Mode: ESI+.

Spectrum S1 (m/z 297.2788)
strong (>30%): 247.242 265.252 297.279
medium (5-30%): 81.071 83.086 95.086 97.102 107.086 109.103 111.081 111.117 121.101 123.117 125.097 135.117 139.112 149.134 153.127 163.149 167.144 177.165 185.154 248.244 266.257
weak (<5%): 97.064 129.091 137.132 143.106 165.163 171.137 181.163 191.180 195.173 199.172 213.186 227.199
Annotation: The ion is C19H37O2+. Likely class: Fatty Acyls. Elutes at 578 s.
Peak formulas, by exact mass: 81.071: C6H9+; 83.086: C6H11+; 95.086: C7H11+; 97.064: C6H9O+; 97.102: C7H13+; 107.086: C8H11+; 111.081: C7H11O+; 111.117: C8H15+; 121.101: C9H13+; 123.117: C9H15+; 125.097: C8H13O+; 129.091: C7H13O2+; 135.117: C10H15+; 137.132: C10H17+; 139.112: C9H15O+; 143.106: C8H15O2+; 153.127: C10H17O+; 163.149: C12H19+; 165.163: C12H21+; 167.144: C11H19O+; 171.137: C10H19O2+; 185.154: C11H21O2+; 195.173: C13H23O+; 213.186: C13H25O2+; 227.199: C14H27O2+; 247.242: C18H31+; 265.252: C18H33O+; 297.279: C19H37O2+ (precursor)

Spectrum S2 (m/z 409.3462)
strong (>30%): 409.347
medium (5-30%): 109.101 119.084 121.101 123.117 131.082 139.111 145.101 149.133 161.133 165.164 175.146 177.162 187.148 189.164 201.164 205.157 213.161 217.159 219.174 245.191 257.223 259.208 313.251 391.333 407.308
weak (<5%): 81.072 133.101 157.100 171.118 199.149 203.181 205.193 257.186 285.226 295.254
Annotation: The ion is C29H45O+. Elutes at 579 s.
Structure candidates for C29H44O [M+H]+, most likely first: 24-Norursa-3,12-dien-11-one, CC1=CCCC2(C)C1CCC1(C)C2C(=O)C=C2C3C(C)C(C)CCC3(C)CCC21C: 19%; CC1CCC2(C)CCC3(C)C(=CC=C4C5(C)CCC(=O)C(C)C5CCC43C)C2C1C (in silico): 4%; other: 77%
Peak formulas, by exact mass: 109.101: C8H13+; 121.101: C9H13+; 123.117: C9H15+; 133.101: C10H13+; 139.111: C9H15O+; 145.101: C11H13+; 149.133: C11H17+; 157.100: C12H13+; 161.133: C12H17+; 165.164: C12H21+; 171.118: C13H15+; 187.148: C14H19+; 189.164: C14H21+; 199.149: C15H19+; 201.164: C15H21+; 203.181: C15H23+; 205.157: C14H21O+; 217.159: C15H21O+; 219.174: C15H23O+; 245.191: C17H25O+; 313.251: C22H33O+; 391.333: C29H43+; 409.347: C29H45O+ (precursor)

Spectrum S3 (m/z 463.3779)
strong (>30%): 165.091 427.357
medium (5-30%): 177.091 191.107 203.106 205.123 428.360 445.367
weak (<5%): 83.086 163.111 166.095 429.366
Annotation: The ion is C29H51O4+. Likely class: Prenol lipids. Elutes at 588 s.
Peak formulas, by exact mass: 83.086: C6H11+; 163.111: C11H15O+; 165.091: C10H13O2+; 177.091: C11H13O2+; 191.107: C12H15O2+; 203.106: C13H15O2+; 205.123: C13H17O2+; 427.357: C29H47O2+; 445.367: C29H49O3+

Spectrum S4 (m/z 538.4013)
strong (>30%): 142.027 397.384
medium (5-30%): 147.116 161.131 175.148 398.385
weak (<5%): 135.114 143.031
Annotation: Likely formula C31H56NO4P ([M+H]+, ion C31H57NO4P+). Elutes at 591 s.
Structure candidates for C31H56NO4P [M+H]+, most likely first: CCC(CCC(C)C1CCC2C3CC=C4CC(OP(=O)(O)OCCN)CCC4(C)C3CCC12C)C(C)C: 30%; other: 70%
Peak formulas, by exact mass: 142.027: C2H9NO4P+; 147.116: C11H15+; 161.131: C12H17+; 175.148: C13H19+; 397.384: C29H49+

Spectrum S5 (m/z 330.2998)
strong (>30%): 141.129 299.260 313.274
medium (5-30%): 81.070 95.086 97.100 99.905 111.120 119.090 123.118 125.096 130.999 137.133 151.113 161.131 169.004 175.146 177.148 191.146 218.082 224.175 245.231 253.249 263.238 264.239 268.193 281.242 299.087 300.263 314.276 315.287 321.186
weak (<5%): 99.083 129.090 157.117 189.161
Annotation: The ion is C19H40NO3+. Elutes at 595 s.
Structure candidates for C19H36O3 [M+NH4]+, most likely first: Methyl 10-oxooctadecanoate, CCCCCCCCC(=O)CCCCCCCCC(=O)OC: 6%; Methyl 13-oxostearate, CCCCCC(=O)CCCCCCCCCCCC(=O)OC: 5%; other: 89%
Peak formulas, by exact mass: 81.070: C6H9+; 95.086: C7H11+; 97.100: C7H13+; 123.118: C9H15+; 125.096: C8H13O+; 129.090: C7H13O2+; 137.133: C10H17+; 161.131: C12H17+; 177.148: C9H21O3+; 263.238: C18H31O+; 299.260: C18H35O3+; 313.274: C19H37O3+

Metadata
Species: Mus musculus
Mass spectrometer: maXis
Study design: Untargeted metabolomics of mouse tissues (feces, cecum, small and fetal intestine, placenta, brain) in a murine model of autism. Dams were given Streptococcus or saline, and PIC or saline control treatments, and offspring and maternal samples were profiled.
Material: cecum
Treatment: control with PIC
Data set: CalTech murine model autism study
